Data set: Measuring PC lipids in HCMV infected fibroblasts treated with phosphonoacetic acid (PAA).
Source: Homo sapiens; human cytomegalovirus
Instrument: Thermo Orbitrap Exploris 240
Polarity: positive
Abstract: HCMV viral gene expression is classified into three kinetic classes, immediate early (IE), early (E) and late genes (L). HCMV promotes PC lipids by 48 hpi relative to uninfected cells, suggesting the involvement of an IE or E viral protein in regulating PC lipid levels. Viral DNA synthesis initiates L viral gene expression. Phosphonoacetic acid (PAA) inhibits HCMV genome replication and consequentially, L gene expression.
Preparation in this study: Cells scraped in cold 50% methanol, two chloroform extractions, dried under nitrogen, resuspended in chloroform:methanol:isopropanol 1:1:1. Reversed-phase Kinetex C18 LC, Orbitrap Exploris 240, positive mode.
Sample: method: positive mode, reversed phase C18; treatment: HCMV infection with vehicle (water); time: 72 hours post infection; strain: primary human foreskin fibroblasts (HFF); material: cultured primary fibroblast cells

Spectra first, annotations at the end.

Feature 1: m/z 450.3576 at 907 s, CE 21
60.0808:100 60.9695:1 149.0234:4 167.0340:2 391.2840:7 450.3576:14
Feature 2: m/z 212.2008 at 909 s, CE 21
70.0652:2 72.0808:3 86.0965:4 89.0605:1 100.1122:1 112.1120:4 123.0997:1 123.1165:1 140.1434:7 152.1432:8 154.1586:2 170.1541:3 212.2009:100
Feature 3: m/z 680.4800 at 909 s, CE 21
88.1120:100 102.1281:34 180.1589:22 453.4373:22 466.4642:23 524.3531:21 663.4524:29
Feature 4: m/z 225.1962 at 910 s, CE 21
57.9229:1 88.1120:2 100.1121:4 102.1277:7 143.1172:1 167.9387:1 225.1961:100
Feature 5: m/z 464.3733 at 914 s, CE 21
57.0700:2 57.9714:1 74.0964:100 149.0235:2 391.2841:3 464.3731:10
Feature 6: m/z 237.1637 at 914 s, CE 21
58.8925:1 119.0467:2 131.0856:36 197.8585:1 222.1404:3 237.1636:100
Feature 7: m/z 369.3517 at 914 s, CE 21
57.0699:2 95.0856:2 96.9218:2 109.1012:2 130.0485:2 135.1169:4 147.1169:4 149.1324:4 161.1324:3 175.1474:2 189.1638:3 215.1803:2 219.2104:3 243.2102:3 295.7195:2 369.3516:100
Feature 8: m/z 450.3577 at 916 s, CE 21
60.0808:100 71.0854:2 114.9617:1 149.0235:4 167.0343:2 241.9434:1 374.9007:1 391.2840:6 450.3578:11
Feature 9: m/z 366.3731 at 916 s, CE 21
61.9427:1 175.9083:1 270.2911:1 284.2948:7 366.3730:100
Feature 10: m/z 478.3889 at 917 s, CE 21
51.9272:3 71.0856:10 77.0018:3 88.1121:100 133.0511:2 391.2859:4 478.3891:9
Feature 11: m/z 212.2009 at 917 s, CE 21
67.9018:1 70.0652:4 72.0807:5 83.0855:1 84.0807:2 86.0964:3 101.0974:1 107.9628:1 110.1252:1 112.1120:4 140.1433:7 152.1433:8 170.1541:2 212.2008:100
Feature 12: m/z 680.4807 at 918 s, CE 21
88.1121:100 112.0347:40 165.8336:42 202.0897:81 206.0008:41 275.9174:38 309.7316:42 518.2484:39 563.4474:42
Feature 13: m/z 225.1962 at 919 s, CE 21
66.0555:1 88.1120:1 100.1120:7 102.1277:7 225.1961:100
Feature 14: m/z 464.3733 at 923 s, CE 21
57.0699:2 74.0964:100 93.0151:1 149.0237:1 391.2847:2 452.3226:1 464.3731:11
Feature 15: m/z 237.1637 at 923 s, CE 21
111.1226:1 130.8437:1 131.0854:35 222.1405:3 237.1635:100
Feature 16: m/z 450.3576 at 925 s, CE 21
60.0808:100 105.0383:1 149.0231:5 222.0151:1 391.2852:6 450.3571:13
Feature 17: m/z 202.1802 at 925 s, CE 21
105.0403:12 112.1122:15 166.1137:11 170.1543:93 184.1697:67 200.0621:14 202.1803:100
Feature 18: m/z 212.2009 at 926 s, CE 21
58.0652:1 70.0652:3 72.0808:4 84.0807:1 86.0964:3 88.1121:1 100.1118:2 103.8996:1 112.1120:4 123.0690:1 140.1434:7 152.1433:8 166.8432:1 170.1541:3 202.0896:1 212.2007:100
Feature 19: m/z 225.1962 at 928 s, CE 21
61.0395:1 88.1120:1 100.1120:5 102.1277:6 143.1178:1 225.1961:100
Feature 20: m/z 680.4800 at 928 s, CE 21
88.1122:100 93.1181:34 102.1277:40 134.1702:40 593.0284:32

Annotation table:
1 (450.3576): Peaks explained: 391.2840 C24H39O4+, 60.0808 C3H10N+. Ion formula C27H48NO4+; adduct and structure open.
2 (212.2008): Ion formula C13H26NO+; adduct and structure open.
3 (680.4800): Ion formula C42H67NO4P+; adduct and structure open. Another ion of the same compound would help confirm this.
4 (225.1962): Main product ions: 143.1172 C7H15N2O+, 102.1277 C6H16N+, 100.1121 C6H14N+, 88.1120 C5H14N+. [M+H]+ of C13H24N2O: Dicyclohexylurea, O=C(NC1CCCCC1)NC1CCCCC1. Likely class: Organic carbonic acids and derivatives.
Structure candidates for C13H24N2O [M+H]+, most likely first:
  0.92 Dicyclohexylurea, O=C(NC1CCCCC1)NC1CCCCC1
  0.08 something else
5 (464.3733): Ion formula probably C28H50NO4+.
6 (237.1637): Ion formula C18H21+; adduct and structure open.
7 (369.3517): Ion formula C27H45+; adduct and structure open. Likely class: Steroids and steroid derivatives.
8 (450.3577): Ion formula C27H48NO4+; adduct and structure open.
9 (366.3731): Ion formula C24H48NO+; adduct and structure open.
10 (478.3889): Ion formula probably C29H52NO4+.
11 (212.2009): Ion formula C13H26NO+; adduct and structure open.
12 (680.4807): Ion formula C42H67NO4P+; adduct and structure open. Another ion of the same compound would help confirm this.
13 (225.1962): [M+H]+ of C13H24N2O: Dicyclohexylurea, O=C(NC1CCCCC1)NC1CCCCC1.
Structure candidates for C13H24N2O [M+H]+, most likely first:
  0.92 Dicyclohexylurea, O=C(NC1CCCCC1)NC1CCCCC1
  0.08 something else
14 (464.3733): Ion formula probably C28H50NO4+.
15 (237.1637): Ion formula C18H21+; adduct and structure open.
16 (450.3576): Fragments: 391.2852 C24H39O4+, 60.0808 C3H10N+. Ion formula C27H48NO4+; adduct and structure open.
17 (202.1802): Peaks explained: 184.1697 C11H22NO+, 170.1543 C10H20NO+, 112.1122 C7H14N+. C11H24NO2+; most likely C11H23NO2 as [M+H]+. No structure assigned.
Structure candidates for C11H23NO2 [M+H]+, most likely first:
  0.11 11-aminoundecanoicacid, NCCCCCCCCCCC(=O)O
  0.89 something else
18 (212.2009): Main product ions: 152.1433 C10H18N+, 140.1434 C9H18N+. Ion formula C13H26NO+; adduct and structure open.
19 (225.1962): [M+H]+ of C13H24N2O: Dicyclohexylurea, O=C(NC1CCCCC1)NC1CCCCC1.
Structure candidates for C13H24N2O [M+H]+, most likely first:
  0.92 Dicyclohexylurea, O=C(NC1CCCCC1)NC1CCCCC1
  0.08 something else
20 (680.4800): Ion formula C42H67NO4P+; adduct and structure open. Another ion of the same compound would help confirm this.
